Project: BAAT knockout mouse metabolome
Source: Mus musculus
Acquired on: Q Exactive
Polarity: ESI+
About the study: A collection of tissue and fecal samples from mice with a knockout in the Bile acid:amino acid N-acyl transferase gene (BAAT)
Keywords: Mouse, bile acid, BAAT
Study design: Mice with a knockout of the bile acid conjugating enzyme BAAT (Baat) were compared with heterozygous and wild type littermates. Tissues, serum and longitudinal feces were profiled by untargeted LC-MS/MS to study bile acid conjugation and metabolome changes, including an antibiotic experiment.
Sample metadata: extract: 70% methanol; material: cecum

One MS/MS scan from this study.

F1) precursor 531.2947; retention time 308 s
m_z:55.0180, int:186, assignment:C3H3O+
m_z:55.0545, int:168, assignment:C4H7+
m_z:67.0542, int:309, assignment:C5H7+
m_z:79.0541, int:238, assignment:C6H7+
m_z:81.0697, int:514, assignment:C6H9+
m_z:85.0283, int:380, assignment:C4H5O2+
m_z:93.0698, int:405, assignment:C7H9+
m_z:95.0125, int:189, assignment:C5H3O2+
m_z:95.0854, int:427, assignment:C7H11+
m_z:105.0698, int:520, assignment:C8H9+
m_z:107.0853, int:325, assignment:C8H11+
m_z:109.1011, int:185, assignment:C8H13+
m_z:119.0855, int:418, assignment:C9H11+
m_z:121.1011, int:314, assignment:C9H13+
m_z:131.0854, int:273, assignment:C10H11+
m_z:133.1010, int:322, assignment:C10H13+
m_z:135.1166, int:256, assignment:C10H15+
m_z:141.0181, int:489, assignment:C6H5O4+
m_z:143.0851, int:172, assignment:C11H11+
m_z:145.1012, int:338, assignment:C11H13+
m_z:147.1167, int:388, assignment:C11H15+
m_z:149.1325, int:160, assignment:C11H17+
m_z:157.1010, int:242, assignment:C12H13+
m_z:159.1167, int:671, assignment:C12H15+
m_z:161.1325, int:333, assignment:C12H17+
m_z:171.1171, int:171, assignment:C13H15+
m_z:173.1321, int:213, assignment:C13H17+
m_z:185.1321, int:167, assignment:C14H17+
m_z:199.1481, int:197, assignment:C15H19+
m_z:319.2419, int:278, assignment:C24H31+
m_z:335.2359, int:162, assignment:C24H31O+
m_z:337.2516, int:672, assignment:C24H33O+
m_z:355.2624, int:432, assignment:C24H35O2+
m_z:495.2748, int:524, assignment:C30H39O6+
m_z:513.2839, int:999, assignment:C30H41O7+
m_z:531.2937, int:411, assignment:precursor

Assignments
F1 (531.2947): Composition C30H43O8+; not identified further. Likely class: Steroids and steroid derivatives.
